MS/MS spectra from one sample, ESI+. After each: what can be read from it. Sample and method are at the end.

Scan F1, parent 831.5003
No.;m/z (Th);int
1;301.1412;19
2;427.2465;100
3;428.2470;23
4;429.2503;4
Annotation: The ion is C48H72NaO10+. Elutes at 614 s.

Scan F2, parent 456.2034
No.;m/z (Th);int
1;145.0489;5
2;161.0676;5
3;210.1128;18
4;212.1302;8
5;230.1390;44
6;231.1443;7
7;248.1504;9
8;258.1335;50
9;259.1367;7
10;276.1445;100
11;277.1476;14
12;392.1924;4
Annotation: C18H34NO12+; most likely C18H33NO12 as [M+H]+. No structure assigned. Elutes at 21 s.
Structure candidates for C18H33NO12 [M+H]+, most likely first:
- 0.10 CC(C)CC(NCC1(O)OCC(O)C(OC2OC(CO)C(O)C(O)C2O)C1O)C(=O)O
- 0.90 not listed
Fragment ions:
- 145.0489 = C6H9O4+
- 210.1128 = C11H16NO3+
- 230.1390 = C11H20NO4+
- 248.1504 = C11H22NO5+
- 258.1335 = C12H20NO5+
- 276.1445 = C12H22NO6+
- 392.1924 = C17H30NO9+

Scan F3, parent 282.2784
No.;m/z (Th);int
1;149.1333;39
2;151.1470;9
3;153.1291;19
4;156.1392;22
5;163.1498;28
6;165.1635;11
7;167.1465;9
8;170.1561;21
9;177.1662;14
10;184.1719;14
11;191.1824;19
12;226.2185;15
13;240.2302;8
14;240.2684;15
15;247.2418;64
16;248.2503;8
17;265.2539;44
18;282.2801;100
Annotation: The ion is C18H36NO+. Elutes at 684 s.
Fragment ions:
- 149.1333 = C11H17+
- 151.1470 = C11H19+
- 156.1392 = C9H18NO+
- 165.1635 = C12H21+
- 240.2684 = C16H34N+
- 247.2418 = C18H31+
- 265.2539 = C18H33O+
- 282.2801 = C18H36NO+ (precursor)

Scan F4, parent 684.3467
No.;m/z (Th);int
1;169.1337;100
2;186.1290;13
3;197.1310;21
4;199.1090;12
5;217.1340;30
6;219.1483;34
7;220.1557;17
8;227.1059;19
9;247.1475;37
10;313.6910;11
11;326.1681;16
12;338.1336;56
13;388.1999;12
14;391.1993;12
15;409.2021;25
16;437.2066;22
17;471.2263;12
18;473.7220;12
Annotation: Formula C38H43F2N7O3 ([M+H]+), rings plus double bonds: 20. No structure assigned. Elutes at 272 s.
Fragment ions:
- 169.1337 = C9H17N2O+
- 186.1290 = C10H17FNO+
- 199.1090 = C7H12FN6+
- 219.1483 = C13H19N2O+
- 388.1999 = C24H26N3O2+

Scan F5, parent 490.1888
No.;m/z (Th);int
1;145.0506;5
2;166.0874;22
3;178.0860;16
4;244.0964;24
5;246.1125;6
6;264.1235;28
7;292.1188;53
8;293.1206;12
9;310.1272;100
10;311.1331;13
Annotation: C21H32NO12+; most likely C21H31NO12 as [M+H]+. No structure assigned. Elutes at 23 s.
Structure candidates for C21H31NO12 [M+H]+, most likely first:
- 0.24 O=C(O)C(Cc1ccccc1)NCC1(O)OCC(O)C(OC2OC(CO)C(O)C(O)C2O)C1O
- 0.06 O=C(O)C(Cc1ccccc1)NCC1(O)OC(CO)C(OC2OC(CO)C(O)C(O)C2O)C1O (in silico)
- 0.70 not listed
Fragment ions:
- 178.0860 = C10H12NO2+
- 244.0964 = C14H14NO3+
- 246.1125 = C14H16NO3+
- 264.1235 = C14H18NO4+
- 292.1188 = C15H18NO5+
- 310.1272 = C15H20NO6+

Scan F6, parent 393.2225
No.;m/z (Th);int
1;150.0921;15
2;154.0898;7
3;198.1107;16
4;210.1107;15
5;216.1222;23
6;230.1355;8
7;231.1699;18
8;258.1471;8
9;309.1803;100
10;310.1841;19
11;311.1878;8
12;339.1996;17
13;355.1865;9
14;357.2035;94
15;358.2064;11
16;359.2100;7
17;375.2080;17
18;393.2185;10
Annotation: C17H33N2O8+; most likely C17H32N2O8 as [M+H]+. No structure assigned. Likely class: Carboxylic acids and derivatives. Elutes at 40 s.
Fragment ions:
- 150.0921 = C9H12NO+
- 216.1222 = C10H18NO4+
- 231.1699 = C11H23N2O3+
- 258.1471 = C16H20NO2+
- 309.1803 = C16H25N2O4+
- 339.1996 = C15H31O8+
- 357.2035 = C17H29N2O6+
- 393.2185 = C17H33N2O8+ (precursor)

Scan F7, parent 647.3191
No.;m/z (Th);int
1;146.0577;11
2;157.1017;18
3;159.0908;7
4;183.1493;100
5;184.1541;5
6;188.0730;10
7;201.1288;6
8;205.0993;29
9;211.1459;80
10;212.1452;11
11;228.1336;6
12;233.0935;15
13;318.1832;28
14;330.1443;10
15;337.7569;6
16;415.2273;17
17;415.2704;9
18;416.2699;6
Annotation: C31H47N6O7S+; most likely C31H46N6O7S as [M+H]+. No structure assigned. Elutes at 261 s.
Fragment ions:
- 157.1017 = C12H13+
- 159.0908 = C10H11N2+
- 183.1493 = C10H19N2O+
- 188.0730 = C8H14NO2S+
- 212.1452 = C12H22NS+
- 228.1336 = C10H18N3O3+

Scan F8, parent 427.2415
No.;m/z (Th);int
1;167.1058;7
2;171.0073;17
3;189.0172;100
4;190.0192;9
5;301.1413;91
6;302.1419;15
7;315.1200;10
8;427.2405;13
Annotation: C24H36NaO5+; most likely C24H36O5 as [M+Na]+. No structure assigned. Likely class: Benzene and substituted derivatives. Elutes at 617 s.
Structure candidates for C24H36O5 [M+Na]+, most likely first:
- 0.49 2-O-octanoyl 1-O-octyl benzene-1,2-dicarboxylate, CCCCCCCCOC(=O)c1ccccc1C(=O)OC(=O)CCCCCCC
- 0.03 CCCCC(CC)COC(=O)c1ccccc1C(=O)OC(=O)C(CC)CCCC (in silico)
- 0.48 not listed
Fragment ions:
- 167.1058 = C10H15O2+
- 315.1200 = C16H20NaO5+
- 427.2405 = C24H36NaO5+ (precursor)

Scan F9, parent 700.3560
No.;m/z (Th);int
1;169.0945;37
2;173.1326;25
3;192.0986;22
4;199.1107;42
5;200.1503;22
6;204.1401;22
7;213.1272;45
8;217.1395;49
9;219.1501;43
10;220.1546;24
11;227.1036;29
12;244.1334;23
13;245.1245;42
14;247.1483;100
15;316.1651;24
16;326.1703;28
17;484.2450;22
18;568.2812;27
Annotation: Best formula C39H44F3N7O2 as [M+H]+; not identified further. Elutes at 269 s.
Fragment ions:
- 169.0945 = C6H12F3N2+
- 200.1503 = C8H18N5O+
- 204.1401 = C10H19FNO2+
- 220.1546 = C11H18N5+
- 245.1245 = C12H16F3N2+

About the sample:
Organism: Pseudomonas psychrophila
Strain: JB418
Extract: acetonitrile
Method: Bruker compact qTOF, 90% methanol
Medium: 10% cheese curd agar
Title: 20200311 Pseudomonas psychrophila sp JB418 MS2
Tags: Pseudomonas psychrophila
MassIVE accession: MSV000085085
